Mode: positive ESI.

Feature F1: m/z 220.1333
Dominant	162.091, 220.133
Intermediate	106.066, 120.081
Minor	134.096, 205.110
Ion C13H18NO2+, likely [M+H]+ of C13H17NO2; structure open. Eluted at 113 s.
Annotated peaks: 220.133 = precursor; 162.091 = C10H12NO+ (C3H6O lost); 120.081 = C8H10N+ (C5H8O2 lost); 106.066 = C7H8N+ (C6H10O2 lost)

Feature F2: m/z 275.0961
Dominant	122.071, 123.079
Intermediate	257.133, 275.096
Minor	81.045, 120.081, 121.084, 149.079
Best formula C13H14N4OS as [M+H]+; not identified further. Eluted at 114 s.
Annotated peaks: 275.096 = precursor; 123.079 = C6H9N3+•; 122.071 = C6H8N3+ (C7H7NOS lost)

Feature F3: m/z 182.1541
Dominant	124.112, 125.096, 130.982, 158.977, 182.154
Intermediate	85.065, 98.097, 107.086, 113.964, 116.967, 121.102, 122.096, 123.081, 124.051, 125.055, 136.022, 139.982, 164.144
The ion is C11H20NO+. May be an in-source fragment. Eluted at 114 s.
Annotated peaks: 182.154 = precursor; 164.144 = C11H18N+ (H2O lost); 125.096 = C8H13O+ (C3H7N lost); 124.112 = C8H14N+ (C3H6O lost); 123.081 = C8H11O+ (C3H9N lost); 122.096 = C8H12N+ (C3H8O lost); 121.102 = C9H13+ (C2H7NO lost); 107.086 = C8H11+ (C3H9NO lost); 98.097 = C6H12N+ (C5H8O lost); 85.065 = C5H9O+ (C6H11N lost)

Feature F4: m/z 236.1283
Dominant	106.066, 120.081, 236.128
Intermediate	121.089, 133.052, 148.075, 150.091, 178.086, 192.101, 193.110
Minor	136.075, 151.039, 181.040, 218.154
Ion C13H18NO3+, likely [M+H]+ of C13H17NO3; structure open. Eluted at 116 s.
Annotated peaks: 236.128 = precursor; 193.110 = C11H15NO2+•; 178.086 = C10H12NO2+ (C3H6O lost); 150.091 = C9H12NO+ (C4H6O2 lost); 148.075 = C9H10NO+ (C4H8O2 lost); 133.052 = C8H7NO+•; 121.089 = C8H11N+•; 120.081 = C8H10N+ (C5H8O3 lost); 106.066 = C7H8N+ (C6H10O3 lost)

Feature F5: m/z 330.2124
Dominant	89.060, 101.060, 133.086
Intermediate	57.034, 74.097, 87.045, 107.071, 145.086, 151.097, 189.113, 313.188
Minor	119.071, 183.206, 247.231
Ion C13H32NO8+, likely [M+NH4]+ of C13H28O8; structure open. Likely class: Glycerolipids. Eluted at 117 s.
Annotated peaks: 151.097 = C6H15O4+ (C7H17NO4 lost); 145.086 = C7H13O3+ (C6H19NO5 lost); 133.086 = C6H13O3+ (C7H19NO5 lost); 119.071 = C5H11O3+; 107.071 = C4H11O3+; 101.060 = C5H9O2+; 89.060 = C4H9O2+; 87.045 = C4H7O2+; 57.034 = C3H5O+
Candidates for C13H28O8 [M+NH4]+, with the chance of each: 16% OCCOCCOCCOCC(O)COCCOCCO (in silico); 4% OCCOCCOCCOCC(CO)OCCOCCO; 3% pentaerythritol ethoxylate (3/4 EO/OH), OCCOCC(COCCO)(COCCO)COCCO; 77% none of these

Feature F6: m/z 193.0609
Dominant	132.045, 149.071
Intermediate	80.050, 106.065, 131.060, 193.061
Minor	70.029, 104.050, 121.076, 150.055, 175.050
The ion is C9H9N2O3+. Eluted at 117 s.
Annotated peaks: 193.061 = precursor; 175.050 = C9H7N2O2+ (H2O lost); 149.071 = C8H9N2O+ (CO2 lost); 132.045 = C8H6NO+ (CH3NO2 lost); 131.060 = C8H7N2+ (CH2O3 lost); 106.065 = C7H8N+ (C2HNO3 lost); 104.050 = C7H6N+ (C2H3NO3 lost); 80.050 = C5H6N+ (C4H3NO3 lost)

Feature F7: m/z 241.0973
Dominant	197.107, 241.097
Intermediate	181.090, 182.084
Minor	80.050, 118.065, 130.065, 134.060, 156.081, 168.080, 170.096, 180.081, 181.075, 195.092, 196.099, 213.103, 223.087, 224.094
The ion is C14H13N2O2+. Eluted at 119 s.
Annotated peaks: 241.097 = precursor; 224.094 = C14H12N2O+•; 213.103 = C13H13N2O+ (CO lost); 197.107 = C13H13N2+ (CO2 lost); 196.099 = C13H12N2+•; 195.092 = C13H11N2+ (CH2O2 lost); 182.084 = C12H10N2+•; 181.090 = C13H11N+•; 180.081 = C13H10N+ (CH3NO2 lost); 170.096 = C12H12N+ (C2HNO2 lost); 168.080 = C12H10N+ (C2H3NO2 lost); 156.081 = C11H10N+ (C3H3NO2 lost); 130.065 = C9H8N+ (C5H5NO2 lost); 80.050 = C5H6N+ (C9H7NO2 lost)

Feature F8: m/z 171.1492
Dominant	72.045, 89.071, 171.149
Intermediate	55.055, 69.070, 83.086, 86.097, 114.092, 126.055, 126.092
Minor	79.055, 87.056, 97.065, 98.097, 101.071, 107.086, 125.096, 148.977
Ion C9H19N2O+, likely [M+H]+ of C9H18N2O; structure open. Eluted at 121 s.
Annotated peaks: 171.149 = precursor; 126.092 = C7H12NO+ (C2H7N lost); 125.096 = C8H13O+ (CH6N2 lost); 114.092 = C6H12NO+ (C3H7N lost); 101.071 = C4H9N2O+ (C5H10 lost); 98.097 = C6H12N+ (C3H7NO lost); 89.071 = C3H9N2O+ (C6H10 lost); 87.056 = C3H7N2O+ (C6H12 lost); 86.097 = C5H12N+ (C4H7NO lost); 83.086 = C6H11+ (C3H8N2O lost); 72.045 = C3H6NO+ (C6H13N lost); 69.070 = C5H9+ (C4H10N2O lost); 55.055 = C4H7+ (C5H12N2O lost)
Candidates for C9H18N2O [M+H]+, with the chance of each: 29% 3-Cyclohexyl-1,1-dimethylurea, CN(C)C(=O)NC1CCCCC1; 71% none of these

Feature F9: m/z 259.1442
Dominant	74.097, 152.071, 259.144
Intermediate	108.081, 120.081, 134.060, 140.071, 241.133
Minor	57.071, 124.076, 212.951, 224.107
Ion C15H19N2O2+, likely [M+H]+ of C15H18N2O2; structure open. Eluted at 121 s.
Annotated peaks: 259.144 = precursor; 152.071 = C8H10NO2+ (C7H9N lost); 140.071 = C7H10NO2+ (C8H9N lost); 134.060 = C8H8NO+ (C7H11NO lost); 120.081 = C8H10N+ (C7H9NO2 lost); 108.081 = C7H10N+ (C8H9NO2 lost); 74.097 = C4H12N+ (C11H7NO2 lost); 57.071 = C4H9+

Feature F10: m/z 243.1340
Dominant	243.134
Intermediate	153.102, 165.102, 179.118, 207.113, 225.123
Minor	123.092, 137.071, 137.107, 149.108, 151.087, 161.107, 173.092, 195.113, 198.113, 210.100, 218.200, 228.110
Ion C11H19N2O4+, likely [M+H]+ of C11H18N2O4; structure open. Eluted at 122 s.
Annotated peaks: 243.134 = precursor; 225.123 = C11H17N2O3+ (H2O lost); 210.100 = C10H14N2O3+•; 207.113 = C11H15N2O2+ (2 H2O lost); 198.113 = C10H16NO3+ (CH3NO lost); 195.113 = C10H15N2O2+ (CH4O2 lost); 179.118 = C10H15N2O+ (CH2O2 + H2O lost); 173.092 = C7H13N2O3+ (C4H6O lost); 165.102 = C9H13N2O+ (C2H6O3 lost); 161.107 = C10H13N2+ (CH6O4 lost); 153.102 = C8H13N2O+ (C3H6O3 lost); 151.087 = C8H11N2O+ (C3H8O3 lost); 149.108 = C9H13N2+ (C2H6O4 lost); 137.107 = C8H13N2+ (C3H6O4 lost); 137.071 = C7H9N2O+ (C4H10O3 lost); 123.092 = C7H11N2+ (C4H8O4 lost)

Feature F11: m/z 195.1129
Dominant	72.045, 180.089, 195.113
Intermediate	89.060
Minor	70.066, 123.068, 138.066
The ion is C10H15N2O2+. Eluted at 123 s.
Annotated peaks: 195.113 = precursor; 180.089 = C9H12N2O2+•; 72.045 = C3H6NO+ (C7H9NO lost)

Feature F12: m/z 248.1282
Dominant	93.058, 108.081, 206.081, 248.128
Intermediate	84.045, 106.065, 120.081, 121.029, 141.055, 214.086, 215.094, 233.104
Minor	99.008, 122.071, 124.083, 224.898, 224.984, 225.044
Ion C14H18NO3+, likely [M+H]+ of C14H17NO3; structure open. Eluted at 124 s.
Annotated peaks: 248.128 = precursor; 233.104 = C13H15NO3+•; 214.086 = C13H12NO2+ (CH6O lost); 206.081 = C11H12NO3+ (C3H6 lost); 141.055 = C7H9O3+ (C7H9N lost); 121.029 = C7H5O2+ (C7H13NO lost); 120.081 = C8H10N+ (C6H8O3 lost); 108.081 = C7H10N+ (C7H8O3 lost); 106.065 = C7H8N+ (C7H10O3 lost); 99.008 = C4H3O3+ (C10H15N lost); 93.058 = C6H7N+•; 84.045 = C4H6NO+ (C10H12O2 lost)

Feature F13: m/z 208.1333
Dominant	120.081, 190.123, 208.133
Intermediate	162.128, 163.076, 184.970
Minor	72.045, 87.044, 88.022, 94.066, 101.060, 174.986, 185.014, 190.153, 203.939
The ion is C12H18NO2+. Eluted at 127 s.
Annotated peaks: 208.133 = precursor; 190.123 = C12H16NO+ (H2O lost); 163.076 = C10H11O2+ (C2H7N lost); 162.128 = C11H16N+ (CH2O2 lost); 120.081 = C8H10N+ (C4H8O2 lost); 101.060 = C5H9O2+ (C7H9N lost); 94.066 = C6H8N+ (C6H10O2 lost)

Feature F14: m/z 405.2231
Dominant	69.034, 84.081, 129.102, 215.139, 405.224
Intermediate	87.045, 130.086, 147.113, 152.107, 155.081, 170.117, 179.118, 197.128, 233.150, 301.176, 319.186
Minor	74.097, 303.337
Ion C18H33N2O8+, likely [M+H]+ of C18H32N2O8; structure open. Likely class: Peptidomimetics. Eluted at 128 s.
Annotated peaks: 405.224 = precursor; 301.176 = C14H25N2O5+ (C4H8O3 lost); 233.150 = C10H21N2O4+ (C8H12O4 lost); 215.139 = C10H19N2O3+ (C8H14O5 lost); 179.118 = C10H15N2O+; 155.081 = C7H11N2O2+; 152.107 = C9H14NO+; 147.113 = C6H15N2O2+; 130.086 = C6H12NO2+; 129.102 = C6H13N2O+; 87.045 = C4H7O2+; 84.081 = C5H10N+; 74.097 = C4H12N+; 69.034 = C4H5O+

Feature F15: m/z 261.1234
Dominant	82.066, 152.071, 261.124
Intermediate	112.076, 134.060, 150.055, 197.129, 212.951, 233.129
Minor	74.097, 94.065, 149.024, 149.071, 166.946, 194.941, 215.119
The ion is C14H17N2O3+. Eluted at 129 s.
Annotated peaks: 261.124 = precursor; 233.129 = C13H17N2O2+ (CO lost); 152.071 = C8H10NO2+ (C6H7NO lost); 150.055 = C8H8NO2+ (C6H9NO lost); 134.060 = C8H8NO+ (C6H9NO2 lost); 112.076 = C6H10NO+ (C8H7NO2 lost); 82.066 = C5H8N+ (C9H9NO3 lost); 74.097 = C4H12N+ (C10H5NO3 lost)

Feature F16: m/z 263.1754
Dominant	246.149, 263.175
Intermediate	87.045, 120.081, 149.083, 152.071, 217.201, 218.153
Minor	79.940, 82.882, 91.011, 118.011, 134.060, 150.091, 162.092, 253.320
The ion is C15H23N2O2+. Eluted at 129 s.
Annotated peaks: 263.175 = precursor; 246.149 = C15H20NO2+ (NH3 lost); 162.092 = C10H12NO+ (C5H11NO lost); 152.071 = C8H10NO2+ (C7H13N lost); 120.081 = C8H10N+ (C7H13NO2 lost); 87.045 = C4H7O2+ (C11H16N2 lost)

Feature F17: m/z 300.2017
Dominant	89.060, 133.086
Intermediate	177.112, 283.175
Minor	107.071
C12H26O7, seen as [M+NH4]+; assigned to Hexaethylene glycol, OCCOCCOCCOCCOCCOCCO. Likely class: Organooxygen compounds. Eluted at 131 s.
Annotated peaks: 283.175 = C12H27O7+ (NH3 lost); 133.086 = C6H13O3+ (*CCOCCOCCO); 89.060 = C4H9O2+ (*CCOCCO)
Candidates for C12H26O7 [M+NH4]+, with the chance of each: 94% Hexaethylene glycol, OCCOCCOCCOCCOCCOCCO; 6% none of these

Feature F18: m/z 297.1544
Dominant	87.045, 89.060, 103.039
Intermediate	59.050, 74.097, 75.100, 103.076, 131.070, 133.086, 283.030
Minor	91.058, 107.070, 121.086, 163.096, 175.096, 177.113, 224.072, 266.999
Ion C12H25O8+, likely [M+H]+ of C12H24O8; structure open. Eluted at 133 s.
Annotated peaks: 177.113 = C8H17O4+ (C4H8O4 lost); 175.096 = C8H15O4+ (C4H10O4 lost); 133.086 = C6H13O3+ (C6H12O5 lost); 131.070 = C6H11O3+ (C6H14O5 lost); 103.076 = C5H11O2+ (C7H14O6 lost); 103.039 = C4H7O3+ (C8H18O5 lost); 89.060 = C4H9O2+; 87.045 = C4H7O2+; 59.050 = C3H7O+

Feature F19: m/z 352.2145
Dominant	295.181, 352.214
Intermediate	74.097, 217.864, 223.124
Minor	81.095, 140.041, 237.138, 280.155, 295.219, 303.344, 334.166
Unknown. Eluted at 134 s.

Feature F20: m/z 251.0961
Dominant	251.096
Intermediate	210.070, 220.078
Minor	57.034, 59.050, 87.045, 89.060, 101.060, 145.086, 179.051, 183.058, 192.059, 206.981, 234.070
The ion is C11H15N4OS+. Eluted at 135 s.
Annotated peaks: 251.096 = precursor; 220.078 = C10H12N4S+•; 210.070 = C9H12N3OS+ (C2H3N lost); 192.059 = C9H10N3S+ (C2H5NO lost); 183.058 = C8H11N2OS+ (C3H4N2 lost); 59.050 = C3H7O+ (C8H8N4S lost); 57.034 = C3H5O+ (C8H10N4S lost)

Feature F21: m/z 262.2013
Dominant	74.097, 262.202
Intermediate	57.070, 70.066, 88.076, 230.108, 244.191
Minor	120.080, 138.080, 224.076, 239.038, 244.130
The ion is C13H28NO4+. May be an in-source fragment. Eluted at 135 s.
Annotated peaks: 262.202 = precursor; 244.191 = C13H26NO3+ (H2O lost); 88.076 = C4H10NO+ (C9H18O3 lost); 74.097 = C4H12N+ (C9H16O4 lost); 70.066 = C4H8N+ (C9H20O4 lost); 57.070 = C4H9+

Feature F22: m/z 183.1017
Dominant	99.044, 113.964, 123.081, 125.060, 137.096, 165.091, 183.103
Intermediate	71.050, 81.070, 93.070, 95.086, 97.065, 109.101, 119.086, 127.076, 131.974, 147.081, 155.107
Ion C10H15O3+, likely [M+H]+ of C10H14O3; structure open. Eluted at 137 s.
Annotated peaks: 183.103 = precursor; 165.091 = C10H13O2+ (H2O lost); 155.107 = C9H15O2+ (CO lost); 147.081 = C10H11O+ (2 H2O lost); 137.096 = C9H13O+ (CH2O2 lost); 127.076 = C7H11O2+ (C3H4O lost); 125.060 = C7H9O2+ (C3H6O lost); 123.081 = C8H11O+ (C2H4O2 lost); 119.086 = C9H11+ (CH2O2 + H2O lost); 109.101 = C8H13+ (C2H2O3 lost); 99.044 = C5H7O2+ (C5H8O lost); 97.065 = C6H9O+ (C4H6O2 lost); 95.086 = C7H11+ (C3H4O3 lost); 93.070 = C7H9+ (C3H6O3 lost); 81.070 = C6H9+ (C4H6O3 lost); 71.050 = C4H7O+ (C6H8O2 lost)

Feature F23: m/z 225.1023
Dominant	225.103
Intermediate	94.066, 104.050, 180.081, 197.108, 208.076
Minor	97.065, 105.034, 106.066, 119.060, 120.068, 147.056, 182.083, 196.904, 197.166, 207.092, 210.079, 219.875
The ion is C14H13N2O+. Eluted at 138 s.
Annotated peaks: 225.103 = precursor; 208.076 = C14H10NO+ (NH3 lost); 207.092 = C14H11N2+ (H2O lost); 197.108 = C13H13N2+ (CO lost); 180.081 = C13H10N+ (CH3NO lost); 147.056 = C8H7N2O+ (C6H6 lost); 120.068 = C7H8N2+•; 119.060 = C7H7N2+ (C7H6O lost); 106.066 = C7H8N+ (C7H5NO lost); 105.034 = C7H5O+ (C7H8N2 lost); 104.050 = C7H6N+ (C7H7NO lost); 97.065 = C6H9O+ (C8H4N2 lost); 94.066 = C6H8N+ (C8H5NO lost)

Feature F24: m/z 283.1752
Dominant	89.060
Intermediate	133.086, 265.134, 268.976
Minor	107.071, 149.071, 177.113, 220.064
C12H26O7, seen as [M+H]+; assigned to Hexaethylene glycol, OCCOCCOCCOCCOCCOCCO. Likely class: Organooxygen compounds. Eluted at 138 s.
Annotated peaks: 133.086 = C6H13O3+ (*CCOCCOCCO); 89.060 = C4H9O2+ (*CCOCCO)
Candidates for C12H26O7 [M+H]+, with the chance of each: 90% Hexaethylene glycol, OCCOCCOCCOCCOCCOCCO; 10% none of these

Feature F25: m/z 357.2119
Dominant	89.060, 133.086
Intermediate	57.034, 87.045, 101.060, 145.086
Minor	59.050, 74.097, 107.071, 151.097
Ion C15H33O9+, likely [M+H]+ of C15H32O9; structure open. Likely class: Glycerolipids. Eluted at 140 s.
Annotated peaks: 145.086 = C7H13O3+; 133.086 = C6H13O3+; 101.060 = C5H9O2+; 89.060 = C4H9O2+; 87.045 = C4H7O2+; 57.034 = C3H5O+
Candidates for C15H32O9 [M+H]+, with the chance of each: 10% 1,3-bis[2-[2-(2-hydroxyethoxy)ethoxy]ethoxy]propan-2-ol, OCCOCCOCCOCC(O)COCCOCCOCCO; 7% OCCOCCOCCOCCOCC(O)COCCOCCO (in silico); 83% none of these

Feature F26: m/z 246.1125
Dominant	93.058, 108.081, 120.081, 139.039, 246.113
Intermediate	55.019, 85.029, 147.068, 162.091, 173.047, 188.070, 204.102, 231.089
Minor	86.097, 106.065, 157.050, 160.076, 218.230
The ion is C14H16NO3+. Eluted at 140 s.
Annotated peaks: 246.113 = precursor; 231.089 = C13H13NO3+•; 204.102 = C12H14NO2+ (C2H2O lost); 188.070 = C11H10NO2+ (C3H6O lost); 173.047 = C10H7NO2+•; 162.091 = C10H12NO+ (C4H4O2 lost); 160.076 = C10H10NO+ (C4H6O2 lost); 139.039 = C7H7O3+ (C7H9N lost); 120.081 = C8H10N+ (C6H6O3 lost); 108.081 = C7H10N+ (C7H6O3 lost); 93.058 = C6H7N+•; 85.029 = C4H5O2+ (C10H11NO lost); 55.019 = C3H3O+ (C11H13NO2 lost)

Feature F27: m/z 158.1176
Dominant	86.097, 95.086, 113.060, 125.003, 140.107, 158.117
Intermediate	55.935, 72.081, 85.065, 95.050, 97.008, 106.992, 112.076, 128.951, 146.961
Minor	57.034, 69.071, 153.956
The ion is C8H16NO2+. Eluted at 144 s.
Annotated peaks: 158.117 = precursor; 140.107 = C8H14NO+ (H2O lost); 113.060 = C6H9O2+ (C2H7N lost); 112.076 = C6H10NO+ (C2H6O lost); 95.086 = C7H11+ (CH5NO2 lost); 95.050 = C6H7O+ (C2H9NO lost); 86.097 = C5H12N+ (C3H4O2 lost); 85.065 = C5H9O+ (C3H7NO lost); 72.081 = C4H10N+ (C4H6O2 lost); 69.071 = C5H9+ (C3H7NO2 lost); 57.034 = C3H5O+ (C5H11NO lost)

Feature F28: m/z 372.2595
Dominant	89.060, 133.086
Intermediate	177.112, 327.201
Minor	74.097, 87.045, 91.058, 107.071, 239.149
Ion C16H38NO8+, likely [M+NH4]+ of C16H34O8; structure open. Likely class: Organooxygen compounds. Eluted at 147 s.
Annotated peaks: 177.112 = C8H17O4+ (C8H21NO4 lost); 133.086 = C6H13O3+; 89.060 = C4H9O2+
Candidates for C16H34O8 [M+NH4]+, with the chance of each: 20% CCOCCOCCOCCOCCOCCOCCOCCO; 80% none of these

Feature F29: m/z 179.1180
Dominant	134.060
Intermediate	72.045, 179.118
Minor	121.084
The ion is C10H15N2O+. Likely class: Benzene and substituted derivatives. Eluted at 148 s.
Annotated peaks: 179.118 = precursor; 134.060 = C8H8NO+ (C2H7N lost); 72.045 = C3H6NO+ (C7H9N lost)

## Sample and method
Acquired on: Q Exactive HF
Preparation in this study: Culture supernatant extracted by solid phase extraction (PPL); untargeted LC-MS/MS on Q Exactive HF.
Extract: solid phase extraction (PPL)
Material: culture supernatant
Title: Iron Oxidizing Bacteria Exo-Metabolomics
